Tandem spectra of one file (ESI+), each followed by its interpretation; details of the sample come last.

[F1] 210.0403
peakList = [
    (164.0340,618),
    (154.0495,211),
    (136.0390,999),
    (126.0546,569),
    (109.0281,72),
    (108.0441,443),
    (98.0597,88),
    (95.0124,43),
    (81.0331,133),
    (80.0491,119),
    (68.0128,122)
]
Likely formula C9H7NO5 ([M+H]+, ion C9H8NO5+).
Peak formulas, by exact mass: 68.0128 = C3H2NO+; 80.0491 = C5H6N+; 81.0331 = C5H5O+; 95.0124 = C5H3O2+; 108.0441 = C6H6NO+; 109.0281 = C6H5O2+; 126.0546 = C6H8NO2+ (C3O3 lost); 136.0390 = C7H6NO2+ (C2H2O3 lost); 154.0495 = C7H8NO3+ (C2O2 lost); 164.0340 = C8H6NO3+ (CH2O2 lost)

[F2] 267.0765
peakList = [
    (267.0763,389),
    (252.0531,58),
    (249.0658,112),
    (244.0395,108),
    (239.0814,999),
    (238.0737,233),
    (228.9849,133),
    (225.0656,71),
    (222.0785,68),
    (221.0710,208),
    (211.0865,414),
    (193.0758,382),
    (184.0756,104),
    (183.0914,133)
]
Best ion formula, uncertain: C15H11N2O3+.
Peak formulas, by exact mass: 183.0914 = C12H11N2+ (C3O3 lost); 184.0756 = C12H10NO+ (C3HNO2 lost); 193.0758 = C13H9N2+ (C2H2O3 lost); 211.0865 = C13H11N2O+ (C2O2 lost); 221.0710 = C14H9N2O+ (CH2O2 lost); 225.0656 = C13H9N2O2+ (C2H2O lost); 238.0737 = C14H10N2O2+•; 239.0814 = C14H11N2O2+ (CO lost); 249.0658 = C15H9N2O2+ (H2O lost); 267.0763 = C15H11N2O3+ (precursor)

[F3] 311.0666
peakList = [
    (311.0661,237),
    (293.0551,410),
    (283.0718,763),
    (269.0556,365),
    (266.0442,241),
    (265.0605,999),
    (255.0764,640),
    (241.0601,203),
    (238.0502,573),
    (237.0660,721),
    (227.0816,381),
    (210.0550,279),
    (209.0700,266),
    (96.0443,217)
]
The ion is C16H11N2O5+.
Peak formulas, by exact mass: 209.0700 = C13H9N2O+; 210.0550 = C13H8NO2+; 227.0816 = C13H11N2O2+ (C3O3 lost); 237.0660 = C14H9N2O2+ (C2H2O3 lost); 238.0502 = C14H8NO3+ (C2H3NO2 lost); 241.0601 = C13H9N2O3+ (C3H2O2 lost); 255.0764 = C14H11N2O3+ (C2O2 lost); 265.0605 = C15H9N2O3+ (CH2O2 lost); 266.0442 = C15H8NO4+ (CH3NO lost); 269.0556 = C14H9N2O4+ (C2H2O lost); 293.0551 = C16H9N2O4+ (H2O lost); 311.0661 = C16H11N2O5+ (precursor)

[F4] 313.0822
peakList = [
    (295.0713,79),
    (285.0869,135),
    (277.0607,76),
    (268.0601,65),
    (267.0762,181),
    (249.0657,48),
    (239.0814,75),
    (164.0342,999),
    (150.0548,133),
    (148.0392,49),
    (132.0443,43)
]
Likely formula C16H12N2O5 ([M+H]+, ion C16H13N2O5+).
Peak formulas, by exact mass: 132.0443 = C8H6NO+; 148.0392 = C8H6NO2+; 150.0548 = C8H8NO2+; 164.0342 = C8H6NO3+; 239.0814 = C14H11N2O2+ (C2H2O3 lost); 249.0657 = C15H9N2O2+ (CH2O2 + H2O lost); 267.0762 = C15H11N2O3+ (CH2O2 lost); 268.0601 = C15H10NO4+ (CH3NO lost); 277.0607 = C16H9N2O3+ (2 H2O lost); 285.0869 = C15H13N2O4+ (CO lost); 295.0713 = C16H11N2O4+ (H2O lost)

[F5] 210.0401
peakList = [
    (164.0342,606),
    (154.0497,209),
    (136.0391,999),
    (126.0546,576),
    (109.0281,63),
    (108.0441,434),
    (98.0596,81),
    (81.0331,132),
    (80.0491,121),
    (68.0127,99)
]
Likely formula C9H7NO5 ([M+H]+, ion C9H8NO5+).
Peak formulas, by exact mass: 68.0127 = C3H2NO+; 80.0491 = C5H6N+; 81.0331 = C5H5O+; 108.0441 = C6H6NO+; 109.0281 = C6H5O2+; 126.0546 = C6H8NO2+ (C3O3 lost); 136.0391 = C7H6NO2+ (C2H2O3 lost); 154.0497 = C7H8NO3+ (C2O2 lost); 164.0342 = C8H6NO3+ (CH2O2 lost)

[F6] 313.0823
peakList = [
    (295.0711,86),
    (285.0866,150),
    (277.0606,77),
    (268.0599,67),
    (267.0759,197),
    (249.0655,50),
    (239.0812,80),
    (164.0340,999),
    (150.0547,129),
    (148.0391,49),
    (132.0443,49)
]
Likely formula C16H12N2O5 ([M+H]+, ion C16H13N2O5+).
Peak formulas, by exact mass: 132.0443 = C8H6NO+; 148.0391 = C8H6NO2+; 150.0547 = C8H8NO2+; 164.0340 = C8H6NO3+; 239.0812 = C14H11N2O2+ (C2H2O3 lost); 249.0655 = C15H9N2O2+ (CH2O2 + H2O lost); 267.0759 = C15H11N2O3+ (CH2O2 lost); 268.0599 = C15H10NO4+ (CH3NO lost); 277.0606 = C16H9N2O3+ (2 H2O lost); 285.0866 = C15H13N2O4+ (CO lost); 295.0711 = C16H11N2O4+ (H2O lost)

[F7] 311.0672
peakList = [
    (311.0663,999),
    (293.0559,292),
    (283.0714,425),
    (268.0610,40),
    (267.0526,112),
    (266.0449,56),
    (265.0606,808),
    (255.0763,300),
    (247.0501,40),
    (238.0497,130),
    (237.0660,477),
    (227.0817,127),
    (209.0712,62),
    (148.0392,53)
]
Likely formula C16H10N2O5 ([M+H]+, ion C16H11N2O5+).
Peak formulas, by exact mass: 148.0392 = C8H6NO2+; 209.0712 = C13H9N2O+; 227.0817 = C13H11N2O2+ (C3O3 lost); 237.0660 = C14H9N2O2+ (C2H2O3 lost); 238.0497 = C14H8NO3+ (C2H3NO2 lost); 255.0763 = C14H11N2O3+ (C2O2 lost); 265.0606 = C15H9N2O3+ (CH2O2 lost); 266.0449 = C15H8NO4+ (CH3NO lost); 267.0526 = C15H9NO4+•; 283.0714 = C15H11N2O4+ (CO lost); 293.0559 = C16H9N2O4+ (H2O lost); 311.0663 = C16H11N2O5+ (precursor)

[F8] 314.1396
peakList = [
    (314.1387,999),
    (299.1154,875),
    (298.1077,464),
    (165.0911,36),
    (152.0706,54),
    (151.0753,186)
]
Likely formula C18H19NO4 ([M+H]+, ion C18H20NO4+).
Peak formulas, by exact mass: 151.0753 = C9H11O2+; 152.0706 = C8H10NO2+; 165.0911 = C10H13O2+; 298.1077 = C17H16NO4+ (CH4 lost); 299.1154 = C17H17NO4+•; 314.1387 = C18H20NO4+ (precursor)

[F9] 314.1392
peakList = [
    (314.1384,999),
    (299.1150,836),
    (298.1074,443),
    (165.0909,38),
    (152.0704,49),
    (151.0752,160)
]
Likely formula C18H19NO4 ([M+H]+, ion C18H20NO4+).
Peak formulas, by exact mass: 151.0752 = C9H11O2+; 152.0704 = C8H10NO2+; 165.0909 = C10H13O2+; 298.1074 = C17H16NO4+ (CH4 lost); 299.1150 = C17H17NO4+•; 314.1384 = C18H20NO4+ (precursor)

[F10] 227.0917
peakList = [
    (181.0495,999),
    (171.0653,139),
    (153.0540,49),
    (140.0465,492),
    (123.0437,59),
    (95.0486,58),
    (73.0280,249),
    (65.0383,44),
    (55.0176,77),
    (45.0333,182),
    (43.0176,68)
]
Likely formula C11H14O5 ([M+H]+, ion C11H15O5+). Likely class: Organooxygen compounds.
Peak formulas, by exact mass: 43.0176 = C2H3O+; 45.0333 = C2H5O+; 55.0176 = C3H3O+; 65.0383 = C5H5+; 73.0280 = C3H5O2+; 95.0486 = C6H7O+; 123.0437 = C7H7O2+; 140.0465 = C7H8O3+•; 153.0540 = C8H9O3+ (C3H6O2 lost); 171.0653 = C8H11O4+ (C3H4O lost); 181.0495 = C9H9O4+ (C2H6O lost)
Chance of each structure for C11H14O5 [M+H]+: COc1cc(C(=O)CCO)cc(OC)c1O: 49%; 3-hydroxy-1-(3-hydroxy-4,5-dimethoxyphenyl)propan-1-one, COc1cc(C(=O)CCO)cc(O)c1OC: 4%; none of these: 47%

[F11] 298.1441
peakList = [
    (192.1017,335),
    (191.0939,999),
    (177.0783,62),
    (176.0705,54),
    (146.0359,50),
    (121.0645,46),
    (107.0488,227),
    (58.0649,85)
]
The ion is C18H20NO3+.
Peak formulas, by exact mass: 58.0649 = C3H8N+; 107.0488 = C7H7O+; 121.0645 = C8H9O+; 176.0705 = C10H10NO2+; 191.0939 = C11H13NO2+•; 192.1017 = C11H14NO2+

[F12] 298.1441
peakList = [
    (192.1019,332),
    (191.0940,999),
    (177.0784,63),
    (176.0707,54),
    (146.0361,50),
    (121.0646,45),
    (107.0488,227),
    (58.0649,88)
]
The ion is C18H20NO3+.
Peak formulas, by exact mass: 58.0649 = C3H8N+; 107.0488 = C7H7O+; 121.0646 = C8H9O+; 176.0707 = C10H10NO2+; 191.0940 = C11H13NO2+•; 192.1019 = C11H14NO2+

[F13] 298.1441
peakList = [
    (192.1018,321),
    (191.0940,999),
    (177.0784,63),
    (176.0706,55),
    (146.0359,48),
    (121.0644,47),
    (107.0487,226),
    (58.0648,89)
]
The ion is C18H20NO3+.
Peak formulas, by exact mass: 58.0648 = C3H8N+; 107.0487 = C7H7O+; 121.0644 = C8H9O+; 176.0706 = C10H10NO2+; 191.0940 = C11H13NO2+•; 192.1018 = C11H14NO2+

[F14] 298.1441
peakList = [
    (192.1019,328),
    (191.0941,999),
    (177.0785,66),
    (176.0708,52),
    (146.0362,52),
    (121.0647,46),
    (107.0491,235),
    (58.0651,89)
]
The ion is C18H20NO3+.
Peak formulas, by exact mass: 58.0651 = C3H8N+; 107.0491 = C7H7O+; 121.0647 = C8H9O+; 176.0708 = C10H10NO2+; 191.0941 = C11H13NO2+•; 192.1019 = C11H14NO2+

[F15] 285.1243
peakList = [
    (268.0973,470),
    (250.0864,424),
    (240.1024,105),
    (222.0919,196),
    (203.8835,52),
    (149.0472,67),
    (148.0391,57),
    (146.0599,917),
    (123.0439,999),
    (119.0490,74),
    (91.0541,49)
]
The ion is C16H17N2O3+.
Peak formulas, by exact mass: 91.0541 = C7H7+; 119.0490 = C8H7O+; 123.0439 = C7H7O2+; 146.0599 = C9H8NO+; 148.0391 = C8H6NO2+; 222.0919 = C15H12NO+ (CH5NO2 lost); 250.0864 = C16H12NO2+ (H2O + NH3 lost)

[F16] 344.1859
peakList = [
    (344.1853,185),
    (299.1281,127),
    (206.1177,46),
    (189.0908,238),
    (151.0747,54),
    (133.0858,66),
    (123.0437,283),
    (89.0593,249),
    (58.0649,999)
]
The ion is C20H26NO4+. Likely class: Isoquinolines and derivatives.
Peak formulas, by exact mass: 58.0649 = C3H8N+; 123.0437 = C7H7O2+; 151.0747 = C9H11O2+; 189.0908 = C12H13O2+; 206.1177 = C12H16NO2+; 299.1281 = C18H19O4+ (C2H7N lost); 344.1853 = C20H26NO4+ (precursor)

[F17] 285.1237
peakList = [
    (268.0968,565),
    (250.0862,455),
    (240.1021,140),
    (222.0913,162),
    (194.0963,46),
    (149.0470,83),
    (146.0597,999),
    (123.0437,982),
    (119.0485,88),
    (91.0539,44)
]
The ion is C16H17N2O3+.
Peak formulas, by exact mass: 91.0539 = C7H7+; 119.0485 = C8H7O+; 123.0437 = C7H7O2+; 146.0597 = C9H8NO+; 194.0963 = C14H12N+ (C2H5NO3 lost); 222.0913 = C15H12NO+ (CH5NO2 lost); 240.1021 = C15H14NO2+ (CH3NO lost); 250.0862 = C16H12NO2+ (H2O + NH3 lost); 268.0968 = C16H14NO3+ (NH3 lost)

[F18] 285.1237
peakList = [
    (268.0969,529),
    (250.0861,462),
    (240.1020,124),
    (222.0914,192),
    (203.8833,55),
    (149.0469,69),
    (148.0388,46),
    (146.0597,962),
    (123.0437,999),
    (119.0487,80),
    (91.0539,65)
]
The ion is C16H17N2O3+.
Peak formulas, by exact mass: 91.0539 = C7H7+; 119.0487 = C8H7O+; 123.0437 = C7H7O2+; 146.0597 = C9H8NO+; 148.0388 = C8H6NO2+; 222.0914 = C15H12NO+ (CH5NO2 lost); 240.1020 = C15H14NO2+ (CH3NO lost); 250.0861 = C16H12NO2+ (H2O + NH3 lost); 268.0969 = C16H14NO3+ (NH3 lost)

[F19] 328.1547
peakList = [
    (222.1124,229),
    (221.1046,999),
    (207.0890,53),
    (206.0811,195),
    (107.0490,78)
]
The ion is C19H22NO4+.
Peak formulas, by exact mass: 107.0490 = C7H7O+; 206.0811 = C11H12NO3+; 221.1046 = C12H15NO3+•; 222.1124 = C12H16NO3+

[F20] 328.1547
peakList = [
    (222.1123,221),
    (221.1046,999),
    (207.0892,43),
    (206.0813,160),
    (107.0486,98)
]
The ion is C19H22NO4+.
Peak formulas, by exact mass: 107.0486 = C7H7O+; 206.0813 = C11H12NO3+; 221.1046 = C12H15NO3+•; 222.1123 = C12H16NO3+

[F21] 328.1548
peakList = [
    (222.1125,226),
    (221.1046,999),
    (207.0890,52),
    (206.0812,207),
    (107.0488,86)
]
The ion is C19H22NO4+.
Peak formulas, by exact mass: 107.0488 = C7H7O+; 206.0812 = C11H12NO3+; 221.1046 = C12H15NO3+•; 222.1125 = C12H16NO3+

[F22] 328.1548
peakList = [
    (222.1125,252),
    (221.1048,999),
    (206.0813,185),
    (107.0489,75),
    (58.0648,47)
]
The ion is C19H22NO4+.
Peak formulas, by exact mass: 58.0648 = C3H8N+; 107.0489 = C7H7O+; 206.0813 = C11H12NO3+; 221.1048 = C12H15NO3+•; 222.1125 = C12H16NO3+

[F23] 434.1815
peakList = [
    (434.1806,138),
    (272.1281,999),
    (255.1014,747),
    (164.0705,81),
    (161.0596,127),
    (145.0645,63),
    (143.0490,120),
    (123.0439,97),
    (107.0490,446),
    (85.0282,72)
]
The ion is C22H28NO8+. Likely class: Isoquinolines and derivatives.
Peak formulas, by exact mass: 85.0282 = C4H5O2+; 107.0490 = C7H7O+; 123.0439 = C7H7O2+; 143.0490 = C10H7O+; 145.0645 = C10H9O+; 161.0596 = C10H9O2+; 164.0705 = C9H10NO2+; 255.1014 = C16H15O3+; 272.1281 = C16H18NO3+; 434.1806 = C22H28NO8+ (precursor)

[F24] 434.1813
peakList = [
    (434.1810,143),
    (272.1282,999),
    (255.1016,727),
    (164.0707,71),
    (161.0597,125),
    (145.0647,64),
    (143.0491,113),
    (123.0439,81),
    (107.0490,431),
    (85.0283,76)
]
The ion is C22H28NO8+. Likely class: Isoquinolines and derivatives.
Peak formulas, by exact mass: 85.0283 = C4H5O2+; 107.0490 = C7H7O+; 123.0439 = C7H7O2+; 143.0491 = C10H7O+; 145.0647 = C10H9O+; 161.0597 = C10H9O2+; 164.0707 = C9H10NO2+; 255.1016 = C16H15O3+; 272.1282 = C16H18NO3+; 434.1810 = C22H28NO8+ (precursor)

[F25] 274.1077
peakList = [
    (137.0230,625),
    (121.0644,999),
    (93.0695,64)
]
The ion is C15H16NO4+.
Peak formulas, by exact mass: 93.0695 = C7H9+; 121.0644 = C8H9O+; 137.0230 = C7H5O3+

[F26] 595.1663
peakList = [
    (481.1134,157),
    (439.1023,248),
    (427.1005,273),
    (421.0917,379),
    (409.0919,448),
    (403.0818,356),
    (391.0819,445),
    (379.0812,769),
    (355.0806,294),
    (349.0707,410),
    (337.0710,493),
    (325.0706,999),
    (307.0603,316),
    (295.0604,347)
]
Putatively Vicenin 2 (C27H30O15, [M+H]+): O=c1cc(-c2ccc(O)cc2)oc2c(C3OC(CO)C(O)C(O)C3O)c(O)c(C3OC(CO)C(O)C(O)C3O)c(O)c12 A positional isomer or stereoisomer could give the same spectrum. Compound class: Phenylpropanoids and polyketides > Flavonoids.
Peak formulas, by exact mass: 295.0604 = C17H11O5+; 307.0603 = C18H11O5+; 325.0706 = C18H13O6+; 355.0806 = C19H15O7+; 427.1005 = C22H19O9+

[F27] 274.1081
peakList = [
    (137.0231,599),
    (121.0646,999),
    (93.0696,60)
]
The ion is C15H16NO4+.
Peak formulas, by exact mass: 93.0696 = C7H9+; 121.0646 = C8H9O+; 137.0231 = C7H5O3+

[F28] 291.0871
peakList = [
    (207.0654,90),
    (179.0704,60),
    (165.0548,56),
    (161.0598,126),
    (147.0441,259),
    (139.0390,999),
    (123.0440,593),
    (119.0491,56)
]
epicatechin, C15H14O6, [M+H]+, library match (level 2). SMILES Oc1cc(O)c2c(c1)OC(c1ccc(O)c(O)c1)C(O)C2 The isomer 3`,4,4`,5,7-Pentahydroxyflavan (Oc1cc(O)c2c(c1)OC(c1ccc(O)c(O)c1)CC2O) fits about as well. Compound class: Flavonoids.
Peak formulas, by exact mass: 119.0491 = C8H7O+; 123.0440 = C7H7O2+; 139.0390 = C7H7O3+; 147.0441 = C9H7O2+; 161.0598 = C10H9O2+; 165.0548 = C9H9O3+; 179.0704 = C10H11O3+; 207.0654 = C11H11O4+ (C4H4O2 lost)

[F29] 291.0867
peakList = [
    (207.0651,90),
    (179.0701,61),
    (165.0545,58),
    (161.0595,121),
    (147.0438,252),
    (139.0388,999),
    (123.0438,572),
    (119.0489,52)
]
epicatechin, C15H14O6, [M+H]+, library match (level 2). SMILES Oc1cc(O)c2c(c1)OC(c1ccc(O)c(O)c1)C(O)C2 The spectrum does not separate it from 3`,4,4`,5,7-Pentahydroxyflavan (Oc1cc(O)c2c(c1)OC(c1ccc(O)c(O)c1)CC2O). Belongs to Phenylpropanoids and polyketides > Flavonoids.
Peak formulas, by exact mass: 119.0489 = C8H7O+; 123.0438 = C7H7O2+; 139.0388 = C7H7O3+; 147.0438 = C9H7O2+; 161.0595 = C10H9O2+; 165.0545 = C9H9O3+; 179.0701 = C10H11O3+; 207.0651 = C11H11O4+ (C4H4O2 lost)

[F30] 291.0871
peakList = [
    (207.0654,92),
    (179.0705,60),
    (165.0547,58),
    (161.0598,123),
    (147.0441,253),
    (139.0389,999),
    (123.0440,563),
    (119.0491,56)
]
[M+H]+ of epicatechin (C15H14O6); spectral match. Oc1cc(O)c2c(c1)OC(c1ccc(O)c(O)c1)C(O)C2 The spectrum does not separate it from 3`,4,4`,5,7-Pentahydroxyflavan (Oc1cc(O)c2c(c1)OC(c1ccc(O)c(O)c1)CC2O). (Phenylpropanoids and polyketides / Flavonoids).
Peak formulas, by exact mass: 119.0491 = C8H7O+; 123.0440 = C7H7O2+; 139.0389 = C7H7O3+; 147.0441 = C9H7O2+; 161.0598 = C10H9O2+; 165.0547 = C9H9O3+; 179.0705 = C10H11O3+; 207.0654 = C11H11O4+ (C4H4O2 lost)
